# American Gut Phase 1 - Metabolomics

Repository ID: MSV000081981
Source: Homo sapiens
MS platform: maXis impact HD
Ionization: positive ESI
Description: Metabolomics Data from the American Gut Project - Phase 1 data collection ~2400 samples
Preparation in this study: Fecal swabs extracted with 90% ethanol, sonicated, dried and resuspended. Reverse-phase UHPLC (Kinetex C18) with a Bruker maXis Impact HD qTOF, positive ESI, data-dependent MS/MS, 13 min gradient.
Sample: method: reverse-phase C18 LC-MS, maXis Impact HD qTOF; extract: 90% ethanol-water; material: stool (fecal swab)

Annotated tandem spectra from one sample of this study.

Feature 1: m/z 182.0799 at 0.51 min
91.051 30
119.048 205 C8H7O+ (CH5NO2 lost)
123.042 251 C7H7O2+ (C2H5NO lost)
124.047 38
136.074 999 C8H10NO+ (CH2O2 lost)
137.073 34
147.041 83 C9H7O2+ (H2O + NH3 lost)
165.053 746 C9H9O3+ (NH3 lost)
166.057 30
182.079 580 C9H12NO3+ (precursor)
What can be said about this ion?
Neutral formula C9H11NO3 ([M+H]+); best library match Tyrosine, SMILES NC(Cc1ccc(O)cc1)C(=O)O. Belongs to Carboxylic acids and derivatives.

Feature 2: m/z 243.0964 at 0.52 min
84.043 74 C4H6NO+
86.059 174 C4H8NO+
86.098 32
132.064 133 C5H10NO3+
141.064 49
181.079 20
196.103 35
197.091 240 C9H13N2O3+ (CH2O2 lost)
198.095 74
225.085 999 C10H13N2O4+ (H2O lost)
225.122 96
226.089 35
243.095 418 C10H15N2O5+ (precursor)
Annotation?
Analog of PyroGlu-Pro (O=C1CCC(C(=O)N2CCCC2C(=O)O)N1); mass difference +15.9949, +O. Likely C10H14N2O5, observed as [M+H]+. Treat the relationship as a lead only.

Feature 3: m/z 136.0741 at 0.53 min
91.053 271 C7H7+ (CH3NO lost)
105.046 29
109.062 54
110.068 19
118.065 29 C8H8N+ (H2O lost)
119.047 138 C8H7O+ (NH3 lost)
121.966 23
136.074 999 C8H10NO+ (precursor)
What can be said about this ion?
The ion is C8H10NO+. May be an in-source fragment. Estimated probability 1.00.

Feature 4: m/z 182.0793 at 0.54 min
91.053 24
119.047 184 C8H7O+ (CH5NO2 lost)
123.043 270 C7H7O2+ (C2H5NO lost)
136.074 999 C8H10NO+ (CH2O2 lost)
137.076 38
147.043 107 C9H7O2+ (H2O + NH3 lost)
165.053 849 C9H9O3+ (NH3 lost)
166.058 52
182.080 657 C9H12NO3+ (precursor)
Annotation?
Neutral formula C9H11NO3 ([M+H]+); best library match Tyrosine, SMILES c1(CC(N)C(=O)O)ccc(O)cc1. Belongs to Carboxylic acids and derivatives.

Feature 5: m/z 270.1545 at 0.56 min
141.065 91 C6H9N2O2+
165.101 63 C9H13N2O+
183.112 50 C9H15N2O2+ (C2H5N3O lost)
210.122 38 C10H16N3O2+ (CH4N2O lost)
211.106 774 C10H15N2O3+ (CH5N3 lost)
212.108 84
253.127 21
270.155 999 C11H20N5O3+ (precursor)
Best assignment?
C11H20N5O3+; most likely C11H19N5O3 as [M+H]+. No structure assigned. Likely class: Carboxylic acids and derivatives. Estimated probability 0.96.
Candidates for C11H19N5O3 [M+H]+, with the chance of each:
  N=C(N)NCCCC1NC(=O)C2CC(O)CN2C1=O (in silico) 0.15
  NC(N)=NCCCC1NC2CCC(C(=O)O)N2C1=O (in silico) 0.03
  not listed 0.82

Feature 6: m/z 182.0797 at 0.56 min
91.052 39 C7H7+ (C2H5NO3 lost)
119.047 162 C8H7O+ (CH5NO2 lost)
120.051 27
123.043 338 C7H7O2+ (C2H5NO lost)
136.074 999 C8H10NO+ (CH2O2 lost)
137.077 79
147.042 118 C9H7O2+ (H2O + NH3 lost)
165.053 840 C9H9O3+ (NH3 lost)
166.056 22
182.079 587 C9H12NO3+ (precursor)
Identity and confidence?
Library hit: Tyrosine; C9H11NO3; [M+H]+; NC(Cc1ccc(O)cc1)C(=O)O. Class: Organic acids and derivatives > Carboxylic acids and derivatives.

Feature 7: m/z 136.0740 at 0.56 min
87.100 12
91.053 194 C7H7+ (CH3NO lost)
92.056 12
94.063 10 C6H8N+ (C2H2O lost)
105.043 13
107.082 11
118.065 19 C8H8N+ (H2O lost)
119.047 220 C8H7O+ (NH3 lost)
120.053 18
134.055 16
136.074 999 C8H10NO+ (precursor)
What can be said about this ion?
The ion is C8H10NO+. May be an in-source fragment. Estimated probability 1.00.

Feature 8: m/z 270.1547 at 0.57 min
120.080 14
141.065 55 C6H9N2O2+
165.101 46 C9H13N2O+
183.112 35 C9H15N2O2+ (C2H5N3O lost)
210.124 22 C10H16N3O2+ (CH4N2O lost)
211.107 535 C10H15N2O3+ (CH5N3 lost)
212.109 64
253.128 17
270.155 999 C11H20N5O3+ (precursor)
Best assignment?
C11H20N5O3+; most likely C11H19N5O3 as [M+H]+. No structure assigned. Likely class: Carboxylic acids and derivatives. Estimated probability 0.96.
Candidates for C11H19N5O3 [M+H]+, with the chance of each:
  N=C(N)NCCCC1NC(=O)C2CC(O)CN2C1=O (in silico) 0.15
  NC(N)=NCCCC1NC2CCC(C(=O)O)N2C1=O (in silico) 0.03
  not listed 0.82

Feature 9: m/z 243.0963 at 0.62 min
84.044 53 C4H6NO+
86.059 266 C4H8NO+
86.095 59 C5H12N+
132.065 117 C5H10NO3+
141.066 87
197.092 387 C9H13N2O3+ (CH2O2 lost)
198.091 29
225.085 999 C10H13N2O4+ (H2O lost)
226.089 106
243.096 324 C10H15N2O5+ (precursor)
Annotation?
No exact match. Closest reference: PyroGlu-Pro, O=C1CCC(C(=O)N2CCCC2C(=O)O)N1 ([M+H]+ 227.1026), shifted by +15.9949 (+O). Likely C10H14N2O5, observed as [M+H]+. Likely change: an extra oxygen (hydroxylated or oxidized form). The scaffold is a hypothesis.

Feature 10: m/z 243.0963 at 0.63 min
84.043 58 C4H6NO+
86.059 265 C4H8NO+
86.095 33 C5H12N+
126.012 22
132.063 40 C5H10NO3+
141.064 32
197.091 323 C9H13N2O3+ (CH2O2 lost)
198.095 54
225.085 999 C10H13N2O4+ (H2O lost)
226.089 109
243.096 265 C10H15N2O5+ (precursor)
What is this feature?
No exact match. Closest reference: PyroGlu-Pro, O=C1CCC(C(=O)N2CCCC2C(=O)O)N1 ([M+H]+ 227.1026), shifted by +15.9949 (+O). Formula C10H14N2O5, [M+H]+. Reads as an extra oxygen (hydroxylated or oxidized form). The scaffold is a hypothesis.

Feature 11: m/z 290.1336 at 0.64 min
100.037 52 C4H6NO2+
118.085 999 C5H12NO2+
127.049 358 C5H7N2O2+
129.100 264 C6H13N2O+
145.059 554 C5H9N2O3+
146.060 46
157.098 58
173.053 808 C6H9N2O4+
174.057 80
175.107 562 C7H15N2O3+
176.110 65
187.104 303 C8H15N2O3+
215.103 99 C9H15N2O4+ (C2H5NO2 lost)
226.117 592 C10H16N3O3+ (CH2O2 + H2O lost)
227.120 74
244.127 140 C10H18N3O4+ (CH2O2 lost)
245.129 42
254.113 77 C11H16N3O4+ (2 H2O lost)
255.110 41
272.121 315 C11H18N3O5+ (H2O lost)
273.125 53
290.134 848 C11H20N3O6+ (precursor)
Best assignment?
C11H20N3O6+; most likely C11H19N3O6 as [M+H]+. No structure assigned. Estimated probability 0.99.
Candidates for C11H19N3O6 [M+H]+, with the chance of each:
  Asp-Gly-Val, CC(C)C(NC(=O)CNC(=O)C(N)CC(=O)O)C(=O)O 0.49
  not listed 0.51

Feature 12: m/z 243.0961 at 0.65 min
84.044 65 C4H6NO+
86.059 246 C4H8NO+
132.064 64 C5H10NO3+
141.064 46
197.091 344 C9H13N2O3+ (CH2O2 lost)
198.096 34
225.086 999 C10H13N2O4+ (H2O lost)
226.087 121
243.096 287 C10H15N2O5+ (precursor)
Best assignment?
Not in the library, but it fragments like PyroGlu-Pro (O=C1CCC(C(=O)N2CCCC2C(=O)O)N1) offset by +15.9949 = +O. Formula C10H14N2O5, [M+H]+. Most simply an extra oxygen (hydroxylated or oxidized form), position undetermined. The link is tentative.

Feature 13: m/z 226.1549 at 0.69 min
76.037 29
84.044 53 C4H6NO+
84.080 45 C5H10N+
86.059 135 C4H8NO+
121.062 25
125.069 177 C6H9N2O+
141.065 36 C6H9N2O2+ (C5H11N lost)
153.067 18
154.074 53
166.933 20
173.039 15
181.092 16
181.131 23
186.952 19
197.091 226
198.096 37
199.103 20
209.089 29
209.127 754 C11H17N2O2+ (NH3 lost)
210.132 45
217.981 36
226.154 999 C11H20N3O2+ (precursor)
What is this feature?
C11H20N3O2+; most likely C11H19N3O2 as [M+H]+. No structure assigned. Likely class: Carboxylic acids and derivatives. Estimated probability 0.91.
Candidates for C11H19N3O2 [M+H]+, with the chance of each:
  NCCCCC1NC(=O)C2CCCN2C1=O 0.40
  not listed 0.60

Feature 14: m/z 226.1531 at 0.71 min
86.060 36 C4H8NO+
96.044 15
115.034 16
125.071 137 C6H9N2O+
136.119 19
141.104 21
142.054 15
153.064 49 C7H9N2O2+ (C4H11N lost)
154.053 19
154.065 19
181.095 17
181.132 89 C10H17N2O+ (CH3NO lost)
197.088 46
200.061 19
209.126 694 C11H17N2O2+ (NH3 lost)
210.127 33
219.880 18
226.153 999 C11H20N3O2+ (precursor)
Annotation?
C11H20N3O2+; most likely C11H19N3O2 as [M+H]+. No structure assigned. Likely class: Carboxylic acids and derivatives. Estimated probability 0.94.
Candidates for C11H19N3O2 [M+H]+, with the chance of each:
  NCCCCC1NC(=O)C2CCCN2C1=O 0.40
  not listed 0.60

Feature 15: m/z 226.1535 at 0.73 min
84.079 30 C5H10N+
86.059 24 C4H8NO+
97.078 13
121.067 21
125.070 141 C6H9N2O+
153.065 22 C7H9N2O2+ (C4H11N lost)
154.070 26
181.133 65 C10H17N2O+ (CH3NO lost)
182.133 16
184.959 12
202.972 15
209.075 13
209.128 533 C11H17N2O2+ (NH3 lost)
210.131 92
211.132 12
226.154 999 C11H20N3O2+ (precursor)
What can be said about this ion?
C11H20N3O2+; most likely C11H19N3O2 as [M+H]+. No structure assigned. Likely class: Carboxylic acids and derivatives. Estimated probability 0.94.
Candidates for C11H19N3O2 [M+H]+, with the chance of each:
  NCCCCC1NC(=O)C2CCCN2C1=O 0.40
  not listed 0.60

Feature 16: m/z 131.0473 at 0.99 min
86.057 55
87.048 103
95.048 71
103.053 999 C8H7+ (CO lost)
104.062 108
131.050 221 C9H7O+ (precursor)
Annotation?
The ion is C9H7O+. Estimated probability 0.91.

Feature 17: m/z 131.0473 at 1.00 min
84.960 78
86.059 188
86.096 55
103.053 999 C8H7+ (CO lost)
131.047 263 C9H7O+ (precursor)
What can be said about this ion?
The ion is C9H7O+. Estimated probability 1.00.
Candidates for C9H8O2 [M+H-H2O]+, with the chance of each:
  Cinnamic acid, O=C(O)C=Cc1ccccc1 0.30
  not listed 0.70

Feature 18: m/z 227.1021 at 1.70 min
84.042 78 C4H6NO+
105.999 20
116.070 229 C5H10NO2+
121.047 28
125.068 57
132.063 41
151.092 27
163.095 37
163.938 38
181.097 389 C9H13N2O2+ (CH2O2 lost)
182.100 61
191.092 42
209.058 24
209.092 999 C10H13N2O3+ (H2O lost)
210.091 120
227.101 960 C10H15N2O4+ (precursor)
Best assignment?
C10H15N2O4+; most likely C10H14N2O4 as [M+H]+. No structure assigned. Likely class: Carboxylic acids and derivatives. Estimated probability 0.82.
Candidates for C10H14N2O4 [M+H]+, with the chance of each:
  PyroGlu-Pro, O=C1CCC(C(=O)N2CCCC2C(=O)O)N1 0.49
  CC1=NC(C(=O)N2CCCC2C(=O)O)CO1 0.05
  Cyclo(Pro-Glu), O=C(O)CCC1NC(=O)C2CCCN2C1=O 0.03
  not listed 0.43

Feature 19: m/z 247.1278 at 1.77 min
86.096 363 C5H12N+
88.037 28
102.047 24
116.030 22
132.101 654 C6H14NO2+
133.106 61
155.114 32
156.119 37
174.114 21
183.108 70
184.090 28
184.113 25
201.121 999 C9H17N2O3+ (CH2O2 lost)
202.127 136
229.119 71 C10H17N2O4+ (H2O lost)
247.126 721 C10H19N2O5+ (precursor)
What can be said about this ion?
C10H19N2O5+; most likely C10H18N2O5 as [M+H]+. No structure assigned. Estimated probability 0.98.
Candidates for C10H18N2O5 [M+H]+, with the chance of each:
  beta-Aspartylleucine, CC(C)CC(NC(=O)CC(N)C(=O)O)C(=O)O 0.17
  beta-Asp-Ile, CCC(C)C(NC(=O)CC(N)C(=O)O)C(=O)O 0.11
  Asp-Ile, CCC(C)C(NC(=O)C(N)CC(=O)O)C(=O)O 0.06
  aspartylleucine, CC(C)CC(NC(=O)C(N)CC(=O)O)C(=O)O 0.04
  not listed 0.62

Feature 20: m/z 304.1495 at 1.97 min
86.095 439 C5H12N+
87.098 65
100.037 35 C4H6NO2+
101.066 37
127.048 150 C5H7N2O2+
128.031 32
132.101 565 C6H14NO2+
143.117 145 C7H15N2O+
145.059 211 C5H9N2O3+
146.060 31
171.079 40
173.054 449 C6H9N2O4+
185.090 31 C8H13N2O3+
189.121 169 C8H17N2O3+
191.060 32
191.077 32
240.132 367 C11H18N3O3+ (CH2O2 + H2O lost)
241.132 101
258.136 47
268.131 37
286.140 182 C12H20N3O5+ (H2O lost)
304.149 999 C12H22N3O6+ (precursor)
Which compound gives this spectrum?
C12H22N3O6+; most likely C12H21N3O6 as [M+H]+. No structure assigned. Likely class: Polypeptides. Estimated probability 0.95.
Candidates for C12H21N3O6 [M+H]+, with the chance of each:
  Asp-Gly-Leu, CC(C)CC(NC(=O)CNC(=O)C(N)CC(=O)O)C(=O)O 0.16
  Asp-Gly-Ile, CCC(C)C(NC(=O)CNC(=O)C(N)CC(=O)O)C(=O)O 0.09
  not listed 0.75

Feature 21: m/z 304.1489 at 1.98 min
84.043 81 C4H6NO+
86.095 606 C5H12N+
99.053 77 C4H7N2O+
127.048 184 C5H7N2O2+
132.064 44 C5H10NO3+
132.100 999 C6H14NO2+
133.103 77
143.118 217 C7H15N2O+
145.059 458 C5H9N2O3+
146.061 63
171.116 92
173.055 696 C6H9N2O4+
174.056 92
187.106 58 C8H15N2O3+
189.121 593 C8H17N2O3+
201.122 64 C9H17N2O3+
240.133 540 C11H18N3O3+ (CH2O2 + H2O lost)
258.141 165 C11H20N3O4+ (CH2O2 lost)
268.126 101 C12H18N3O4+ (2 H2O lost)
271.104 57
286.139 401 C12H20N3O5+ (H2O lost)
304.148 992 C12H22N3O6+ (precursor)
Identity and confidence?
C12H22N3O6+; most likely C12H21N3O6 as [M+H]+. No structure assigned. Likely class: Polypeptides. Estimated probability 0.97.
Candidates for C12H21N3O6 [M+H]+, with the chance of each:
  Asp-Gly-Leu, CC(C)CC(NC(=O)CNC(=O)C(N)CC(=O)O)C(=O)O 0.16
  Asp-Gly-Ile, CCC(C)C(NC(=O)CNC(=O)C(N)CC(=O)O)C(=O)O 0.09
  not listed 0.75

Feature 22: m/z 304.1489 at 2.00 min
86.062 49
86.095 707 C5H12N+
87.101 89
100.039 51 C4H6NO2+
116.072 72
117.066 54 C4H9N2O2+
127.048 174 C5H7N2O2+
132.102 999 C6H14NO2+
133.106 45
143.116 177 C7H15N2O+
145.060 290 C5H9N2O3+
155.044 43 C6H7N2O3+
155.081 36
173.056 634 C6H9N2O4+
189.123 576 C8H17N2O3+
191.064 42 C6H11N2O5+
240.133 579 C11H18N3O3+ (CH2O2 + H2O lost)
258.142 112 C11H20N3O4+ (CH2O2 lost)
268.126 70 C12H18N3O4+ (2 H2O lost)
286.139 235 C12H20N3O5+ (H2O lost)
287.139 57
304.149 733 C12H22N3O6+ (precursor)
What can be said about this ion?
C12H22N3O6+; most likely C12H21N3O6 as [M+H]+. No structure assigned. Likely class: Polypeptides. Estimated probability 0.97.
Candidates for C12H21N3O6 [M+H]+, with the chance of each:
  Asp-Gly-Leu, CC(C)CC(NC(=O)CNC(=O)C(N)CC(=O)O)C(=O)O 0.16
  Asp-Gly-Ile, CCC(C)C(NC(=O)CNC(=O)C(N)CC(=O)O)C(=O)O 0.09
  not listed 0.75

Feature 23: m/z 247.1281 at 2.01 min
86.095 490 C5H12N+
95.041 46
132.099 397
133.107 46
141.099 35 C7H13N2O+
142.080 31
145.049 41 C6H9O4+
155.118 67 C8H15N2O+ (C2H4O4 lost)
156.076 40
181.017 36
184.096 65 C9H14NO3+ (CH5NO2 lost)
188.082 31
196.059 38
200.098 38
201.122 627 C9H17N2O3+ (CH2O2 lost)
202.098 34
202.121 75
223.106 38
229.119 90 C10H17N2O4+ (H2O lost)
231.096 44 C9H15N2O5+ (CH4 lost)
239.034 36
247.128 999 C10H19N2O5+ (precursor)
Annotation?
C10H19N2O5+; most likely C10H18N2O5 as [M+H]+. No structure assigned. Estimated probability 0.91.
Candidates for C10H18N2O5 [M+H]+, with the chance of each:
  beta-Aspartylleucine, CC(C)CC(NC(=O)CC(N)C(=O)O)C(=O)O 0.17
  beta-Asp-Ile, CCC(C)C(NC(=O)CC(N)C(=O)O)C(=O)O 0.11
  Asp-Ile, CCC(C)C(NC(=O)C(N)CC(=O)O)C(=O)O 0.06
  aspartylleucine, CC(C)CC(NC(=O)C(N)CC(=O)O)C(=O)O 0.04
  not listed 0.62

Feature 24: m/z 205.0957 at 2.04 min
115.054 23 C9H7+ (C2H6N2O2 lost)
118.064 97 C8H8N+ (C3H5NO2 lost)
130.064 23 C9H8N+ (C2H5NO2 lost)
132.080 48 C9H10N+ (C2H3NO2 lost)
142.065 24 C10H8N+ (CH5NO2 lost)
143.071 38
144.079 96 C10H10N+ (CH3NO2 lost)
146.058 357 C9H8NO+ (C2H5NO lost)
147.062 26
159.090 66 C10H11N2+ (CH2O2 lost)
170.058 26 C11H8NO+ (H2O + NH3 lost)
188.069 999 C11H10NO2+ (NH3 lost)
189.072 79
205.097 106 C11H13N2O2+ (precursor)
What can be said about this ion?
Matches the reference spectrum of Tryptophan. Formula C11H12N2O2, ion [M+H]+, structure NC(Cc1c[nH]c2ccccc12)C(=O)O. Ambiguous: O=C(O)CNCc1c[nH]c2ccccc12 fits too. Belongs to Organoheterocyclic compounds / Indoles and derivatives.

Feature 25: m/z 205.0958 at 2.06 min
118.064 100 C8H8N+ (C3H5NO2 lost)
130.063 23 C9H8N+ (C2H5NO2 lost)
132.079 56 C9H10N+ (C2H3NO2 lost)
143.072 32
144.079 111 C10H10N+ (CH3NO2 lost)
146.059 325 C9H8NO+ (C2H5NO lost)
147.060 21
159.090 66 C10H11N2+ (CH2O2 lost)
170.059 37 C11H8NO+ (H2O + NH3 lost)
188.069 999 C11H10NO2+ (NH3 lost)
189.072 79
205.095 97 C11H13N2O2+ (precursor)
Which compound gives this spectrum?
Level 2: Tryptophan | C11H12N2O2 | [M+H]+ | NC(Cc1c[nH]c2ccccc12)C(=O)O Could also be O=C(O)CNCc1c[nH]c2ccccc12. Compound class: Organoheterocyclic compounds > Indoles and derivatives.
